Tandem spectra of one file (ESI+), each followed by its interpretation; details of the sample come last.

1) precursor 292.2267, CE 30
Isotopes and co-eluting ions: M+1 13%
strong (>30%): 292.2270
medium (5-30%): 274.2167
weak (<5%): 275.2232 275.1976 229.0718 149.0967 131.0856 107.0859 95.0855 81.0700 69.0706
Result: Ion formula C18H30NO2+; adduct and structure open. Observed at 10.7 min.
Fragment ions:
  m/z 292.2270 C18H30NO2+ (precursor)
  m/z 274.2167 C18H28NO+
  m/z 149.0967 C10H13O+
  m/z 131.0856 C10H11+
  m/z 107.0859 C8H11+
  m/z 95.0855 C7H11+
  m/z 81.0700 C6H9+
  m/z 69.0706 C5H9+
Candidates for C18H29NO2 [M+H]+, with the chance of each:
  CC12CCC3C(CCC4CC(=NO)CC43C)C1CCC2O 0.32
  CC12CCC3C(CCC4C[N+]([O-])=CCC43C)C1CCC2O 0.06
  CC12CCC3C(CCC4NC(=O)CCC43C)C1CCC2O 0.05
  CNCCC1(C)C2CC3=C(C)C(=O)CC31C(C)C(CO)C2 0.05
  other 0.52

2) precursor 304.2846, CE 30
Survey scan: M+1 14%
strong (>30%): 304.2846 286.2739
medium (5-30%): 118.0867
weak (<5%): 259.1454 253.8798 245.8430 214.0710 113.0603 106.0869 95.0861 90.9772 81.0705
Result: Likely formula C17H37NO3 ([M+H]+, ion C17H38NO3+). Observed at 10.7 min.
Fragment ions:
  m/z 304.2846 C17H38NO3+ (precursor)
  m/z 286.2739 C17H36NO2+
  m/z 118.0867 C5H12NO2+
  m/z 113.0603 C6H9O2+
  m/z 106.0869 C4H12NO2+
  m/z 95.0861 C7H11+
  m/z 81.0705 C6H9+
Candidates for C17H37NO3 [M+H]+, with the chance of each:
  CCCCCCCCCCCC(O)CN(CCO)CCO (in silico) 0.20
  other 0.80

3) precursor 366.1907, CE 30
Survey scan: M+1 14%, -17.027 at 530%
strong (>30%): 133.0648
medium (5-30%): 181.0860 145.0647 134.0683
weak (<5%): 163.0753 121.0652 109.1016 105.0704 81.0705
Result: Ion formula C19H28NO6+; adduct and structure open. Observed at 10.7 min.
Fragment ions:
  m/z 181.0860 C10H13O3+
  m/z 145.0647 C10H9O+
  m/z 133.0648 C9H9O+

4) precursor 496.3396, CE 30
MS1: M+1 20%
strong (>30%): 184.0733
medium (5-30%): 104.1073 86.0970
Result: Ion formula C24H51NO7P+; adduct and structure open. Class: Glycerophospholipids. Observed at 10.8 min.
Fragment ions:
  m/z 184.0733 C5H15NO4P+
  m/z 104.1073 C5H14NO+
  m/z 86.0970 C5H12N+

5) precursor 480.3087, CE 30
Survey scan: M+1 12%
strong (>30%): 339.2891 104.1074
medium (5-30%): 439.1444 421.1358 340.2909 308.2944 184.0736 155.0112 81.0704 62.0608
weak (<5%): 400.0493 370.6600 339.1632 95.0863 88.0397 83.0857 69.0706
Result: Ion formula C23H47NO7P+; adduct and structure open. Class: Glycerophospholipids. Observed at 10.8 min.
Fragment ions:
  m/z 339.2891 C21H39O3+
  m/z 184.0736 C5H15NO4P+
  m/z 155.0112 C3H8O5P+
  m/z 104.1074 C5H14NO+
  m/z 81.0704 C6H9+
  m/z 62.0608 C2H8NO+

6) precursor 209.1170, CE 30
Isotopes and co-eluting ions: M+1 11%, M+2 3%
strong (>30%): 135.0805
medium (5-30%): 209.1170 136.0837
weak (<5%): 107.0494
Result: Ion formula C12H17O3+; adduct and structure open. Observed at 10.8 min.
Fragment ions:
  m/z 209.1170 C12H17O3+ (precursor)
  m/z 135.0805 C9H11O+
  m/z 107.0494 C7H7O+

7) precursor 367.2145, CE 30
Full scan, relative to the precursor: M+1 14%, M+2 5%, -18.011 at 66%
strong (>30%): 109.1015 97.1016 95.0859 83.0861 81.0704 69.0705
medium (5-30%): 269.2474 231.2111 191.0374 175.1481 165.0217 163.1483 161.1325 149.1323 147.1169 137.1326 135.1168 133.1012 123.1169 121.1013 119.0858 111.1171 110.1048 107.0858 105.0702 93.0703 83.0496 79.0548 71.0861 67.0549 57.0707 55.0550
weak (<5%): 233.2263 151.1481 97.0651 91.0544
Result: C17H35O6S+ fits the precursor and fragments; [M+H]+ of C17H34O6S. Structure not assigned. Observed at 10.8 min.
Fragment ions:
  m/z 269.2474 C17H33O2+
  m/z 191.0374 C7H11O4S+
  m/z 175.1481 C13H19+
  m/z 165.0217 C5H9O4S+
  m/z 163.1483 C12H19+
  m/z 161.1325 C12H17+
  m/z 151.1481 C11H19+
  m/z 149.1323 C11H17+
  m/z 147.1169 C11H15+
  m/z 137.1326 C10H17+
  m/z 135.1168 C10H15+
  m/z 133.1012 C10H13+
  m/z 123.1169 C9H15+
  m/z 121.1013 C9H13+
  m/z 119.0858 C9H11+
  m/z 111.1171 C8H15+
  m/z 109.1015 C8H13+
  m/z 107.0858 C8H11+
  m/z 105.0702 C8H9+
  m/z 97.1016 C7H13+
  m/z 97.0651 C6H9O+
  m/z 95.0859 C7H11+
  m/z 93.0703 C7H9+
  m/z 91.0544 C7H7+
  m/z 83.0861 C6H11+
  m/z 83.0496 C5H7O+
  m/z 81.0704 C6H9+
  m/z 79.0548 C6H7+
  m/z 71.0861 C5H11+
  m/z 69.0705 C5H9+
  m/z 67.0549 C5H7+
  m/z 57.0707 C4H9+
  m/z 55.0550 C4H7+

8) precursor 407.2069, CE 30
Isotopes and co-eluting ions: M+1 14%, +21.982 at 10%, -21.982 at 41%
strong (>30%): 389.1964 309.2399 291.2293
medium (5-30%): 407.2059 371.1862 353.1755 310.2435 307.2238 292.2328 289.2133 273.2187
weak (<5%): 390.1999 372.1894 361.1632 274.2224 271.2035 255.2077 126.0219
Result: Unknown. Observed at 10.8 min.

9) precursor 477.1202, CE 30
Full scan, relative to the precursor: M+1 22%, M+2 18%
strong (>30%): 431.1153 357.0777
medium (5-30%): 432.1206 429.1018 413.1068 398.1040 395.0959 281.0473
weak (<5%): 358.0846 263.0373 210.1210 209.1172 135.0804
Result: Unknown. Observed at 10.9 min.

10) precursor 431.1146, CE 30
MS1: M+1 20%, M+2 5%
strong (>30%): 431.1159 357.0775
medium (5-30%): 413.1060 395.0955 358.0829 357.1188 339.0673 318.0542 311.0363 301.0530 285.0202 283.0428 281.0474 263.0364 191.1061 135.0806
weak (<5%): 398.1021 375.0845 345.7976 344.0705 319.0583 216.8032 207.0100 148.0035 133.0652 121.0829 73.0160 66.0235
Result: Not annotated. Observed at 10.9 min.

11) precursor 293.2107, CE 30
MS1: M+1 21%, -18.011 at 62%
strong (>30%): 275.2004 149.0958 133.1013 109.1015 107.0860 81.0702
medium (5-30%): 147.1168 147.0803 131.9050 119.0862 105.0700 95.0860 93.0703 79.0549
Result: Ion formula C18H29O3+; adduct and structure open. Observed at 10.9 min.
Fragment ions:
  m/z 275.2004 C18H27O2+
  m/z 149.0958 C10H13O+
  m/z 147.1168 C11H15+
  m/z 147.0803 C10H11O+
  m/z 133.1013 C10H13+
  m/z 119.0862 C9H11+
  m/z 109.1015 C8H13+
  m/z 107.0860 C8H11+
  m/z 105.0700 C8H9+
  m/z 95.0860 C7H11+
  m/z 93.0703 C7H9+
  m/z 81.0702 C6H9+
  m/z 79.0549 C6H7+

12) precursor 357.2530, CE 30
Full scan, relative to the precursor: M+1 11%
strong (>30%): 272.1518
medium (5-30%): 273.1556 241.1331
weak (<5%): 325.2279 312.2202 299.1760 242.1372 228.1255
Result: Ion formula C22H33N2O2+; adduct and structure open. Observed at 10.9 min.
Fragment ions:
  m/z 272.1518 C16H20N2O2+•
  m/z 241.1331 C15H17N2O+

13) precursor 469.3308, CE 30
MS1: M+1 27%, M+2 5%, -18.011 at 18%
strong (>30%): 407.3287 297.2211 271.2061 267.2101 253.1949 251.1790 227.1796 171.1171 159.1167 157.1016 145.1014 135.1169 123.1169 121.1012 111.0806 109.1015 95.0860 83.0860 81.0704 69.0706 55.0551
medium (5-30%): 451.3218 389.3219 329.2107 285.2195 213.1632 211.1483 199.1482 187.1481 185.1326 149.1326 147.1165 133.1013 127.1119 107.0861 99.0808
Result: Ion formula C30H45O4+; adduct and structure open. Observed at 11.0 min.
Fragment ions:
  m/z 451.3218 C30H43O3+
  m/z 389.3219 C29H41+
  m/z 297.2211 C21H29O+
  m/z 271.2061 C19H27O+
  m/z 253.1949 C19H25+
  m/z 227.1796 C17H23+
  m/z 211.1483 C16H19+
  m/z 199.1482 C15H19+
  m/z 187.1481 C14H19+
  m/z 185.1326 C14H17+
  m/z 171.1171 C13H15+
  m/z 159.1167 C12H15+
  m/z 157.1016 C12H13+
  m/z 149.1326 C11H17+
  m/z 147.1165 C11H15+
  m/z 145.1014 C11H13+
  m/z 135.1169 C10H15+
  m/z 133.1013 C10H13+
  m/z 127.1119 C8H15O+
  m/z 123.1169 C9H15+
  m/z 121.1012 C9H13+
  m/z 111.0806 C7H11O+
  m/z 109.1015 C8H13+
  m/z 107.0861 C8H11+
  m/z 99.0808 C6H11O+
  m/z 95.0860 C7H11+
  m/z 83.0860 C6H11+
  m/z 81.0704 C6H9+
  m/z 69.0706 C5H9+
  m/z 55.0551 C4H7+

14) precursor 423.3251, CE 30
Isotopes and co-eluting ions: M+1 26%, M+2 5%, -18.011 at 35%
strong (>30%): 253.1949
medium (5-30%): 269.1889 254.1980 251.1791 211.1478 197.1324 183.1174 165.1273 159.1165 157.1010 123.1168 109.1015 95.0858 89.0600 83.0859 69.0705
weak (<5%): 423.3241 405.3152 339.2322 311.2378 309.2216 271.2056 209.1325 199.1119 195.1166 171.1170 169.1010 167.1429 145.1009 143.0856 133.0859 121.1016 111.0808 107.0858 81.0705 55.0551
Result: Ion formula C29H43O2+; adduct and structure open. Observed at 11.0 min.
Fragment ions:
  m/z 423.3241 C29H43O2+ (precursor)
  m/z 311.2378 C22H31O+
  m/z 309.2216 C22H29O+
  m/z 253.1949 C19H25+
  m/z 251.1791 C19H23+
  m/z 211.1478 C16H19+
  m/z 197.1324 C15H17+
  m/z 183.1174 C14H15+
  m/z 171.1170 C13H15+
  m/z 169.1010 C13H13+
  m/z 165.1273 C11H17O+
  m/z 159.1165 C12H15+
  m/z 157.1010 C12H13+
  m/z 145.1009 C11H13+
  m/z 143.0856 C11H11+
  m/z 123.1168 C9H15+
  m/z 109.1015 C8H13+
  m/z 95.0858 C7H11+
  m/z 83.0859 C6H11+
  m/z 81.0705 C6H9+
  m/z 69.0705 C5H9+

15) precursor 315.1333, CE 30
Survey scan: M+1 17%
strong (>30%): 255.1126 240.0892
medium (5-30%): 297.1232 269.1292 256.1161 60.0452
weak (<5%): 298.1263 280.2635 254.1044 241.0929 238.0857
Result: Likely formula C17H18N2O4 ([M+H]+, ion C17H19N2O4+). Observed at 11.0 min.
Fragment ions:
  m/z 297.1232 C17H17N2O3+
  m/z 269.1292 C16H17N2O2+
  m/z 255.1126 C15H15N2O2+
  m/z 240.0892 C14H12N2O2+•
  m/z 60.0452 C2H6NO+

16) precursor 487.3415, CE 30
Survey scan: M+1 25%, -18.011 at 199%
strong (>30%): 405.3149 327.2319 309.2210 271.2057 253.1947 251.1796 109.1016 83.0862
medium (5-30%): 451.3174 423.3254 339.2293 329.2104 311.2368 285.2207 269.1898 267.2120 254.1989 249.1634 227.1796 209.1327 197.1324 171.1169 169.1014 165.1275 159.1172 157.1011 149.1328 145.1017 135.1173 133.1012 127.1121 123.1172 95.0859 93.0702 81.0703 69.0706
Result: Ion formula C30H47O5+; adduct and structure open. Observed at 11.0 min.
Fragment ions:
  m/z 423.3254 C29H43O2+
  m/z 405.3149 C29H41O+
  m/z 327.2319 C22H31O2+
  m/z 311.2368 C22H31O+
  m/z 309.2210 C22H29O+
  m/z 271.2057 C19H27O+
  m/z 269.1898 C19H25O+
  m/z 267.2120 C20H27+
  m/z 251.1796 C19H23+
  m/z 227.1796 C17H23+
  m/z 209.1327 C16H17+
  m/z 197.1324 C15H17+
  m/z 171.1169 C13H15+
  m/z 169.1014 C13H13+
  m/z 165.1275 C11H17O+
  m/z 159.1172 C12H15+
  m/z 157.1011 C12H13+
  m/z 149.1328 C11H17+
  m/z 145.1017 C11H13+
  m/z 135.1173 C10H15+
  m/z 133.1012 C10H13+
  m/z 127.1121 C8H15O+
  m/z 123.1172 C9H15+
  m/z 109.1016 C8H13+
  m/z 95.0859 C7H11+
  m/z 93.0702 C7H9+
  m/z 83.0862 C6H11+
  m/z 81.0703 C6H9+
  m/z 69.0706 C5H9+

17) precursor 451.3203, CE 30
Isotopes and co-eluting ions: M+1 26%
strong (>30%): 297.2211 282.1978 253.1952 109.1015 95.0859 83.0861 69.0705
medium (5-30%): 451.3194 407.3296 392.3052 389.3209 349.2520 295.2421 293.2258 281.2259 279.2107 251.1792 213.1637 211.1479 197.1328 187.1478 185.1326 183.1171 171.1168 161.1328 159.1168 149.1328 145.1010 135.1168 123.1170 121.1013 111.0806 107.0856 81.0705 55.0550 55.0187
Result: Ion formula C30H43O3+; adduct and structure open. Observed at 11.0 min.
Fragment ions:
  m/z 451.3194 C30H43O3+ (precursor)
  m/z 389.3209 C29H41+
  m/z 297.2211 C21H29O+
  m/z 295.2421 C22H31+
  m/z 282.1978 C20H26O+•
  m/z 279.2107 C21H27+
  m/z 253.1952 C19H25+
  m/z 251.1792 C19H23+
  m/z 213.1637 C16H21+
  m/z 211.1479 C16H19+
  m/z 197.1328 C15H17+
  m/z 187.1478 C14H19+
  m/z 185.1326 C14H17+
  m/z 183.1171 C14H15+
  m/z 171.1168 C13H15+
  m/z 161.1328 C12H17+
  m/z 159.1168 C12H15+
  m/z 149.1328 C11H17+
  m/z 145.1010 C11H13+
  m/z 135.1168 C10H15+
  m/z 123.1170 C9H15+
  m/z 121.1013 C9H13+
  m/z 111.0806 C7H11O+
  m/z 109.1015 C8H13+
  m/z 107.0856 C8H11+
  m/z 95.0859 C7H11+
  m/z 83.0861 C6H11+
  m/z 81.0705 C6H9+
  m/z 69.0705 C5H9+
  m/z 55.0550 C4H7+
  m/z 55.0187 C3H3O+

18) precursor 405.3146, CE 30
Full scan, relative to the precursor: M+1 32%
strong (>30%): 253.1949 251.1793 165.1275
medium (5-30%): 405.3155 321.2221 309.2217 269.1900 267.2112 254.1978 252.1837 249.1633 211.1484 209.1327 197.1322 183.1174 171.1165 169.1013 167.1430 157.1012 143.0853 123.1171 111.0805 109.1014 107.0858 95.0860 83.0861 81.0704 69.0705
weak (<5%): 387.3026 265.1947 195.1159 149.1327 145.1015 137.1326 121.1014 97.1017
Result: Ion formula probably C29H41O+. Co-elutes with scan 16, which gives this ion as a fragment: possibly formed in the source. Observed at 11.0 min.
Fragment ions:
  m/z 405.3155 C29H41O+ (precursor)
  m/z 321.2221 C23H29O+
  m/z 309.2217 C22H29O+
  m/z 269.1900 C19H25O+
  m/z 267.2112 C20H27+
  m/z 253.1949 C19H25+
  m/z 251.1793 C19H23+
  m/z 211.1484 C16H19+
  m/z 209.1327 C16H17+
  m/z 197.1322 C15H17+
  m/z 183.1174 C14H15+
  m/z 171.1165 C13H15+
  m/z 169.1013 C13H13+
  m/z 167.1430 C11H19O+
  m/z 165.1275 C11H17O+
  m/z 157.1012 C12H13+
  m/z 149.1327 C11H17+
  m/z 145.1015 C11H13+
  m/z 143.0853 C11H11+
  m/z 137.1326 C10H17+
  m/z 123.1171 C9H15+
  m/z 121.1014 C9H13+
  m/z 111.0805 C7H11O+
  m/z 109.1014 C8H13+
  m/z 107.0858 C8H11+
  m/z 97.1017 C7H13+
  m/z 95.0860 C7H11+
  m/z 83.0861 C6H11+
  m/z 81.0704 C6H9+
  m/z 69.0705 C5H9+

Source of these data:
Species: Mus musculus
MS platform: Thermo Q Exactive Orbitrap
Strain: C57BL/6
Method: positive mode
Material: kidney
Treatment: sham surgery
Time: day 21 after surgery
Title: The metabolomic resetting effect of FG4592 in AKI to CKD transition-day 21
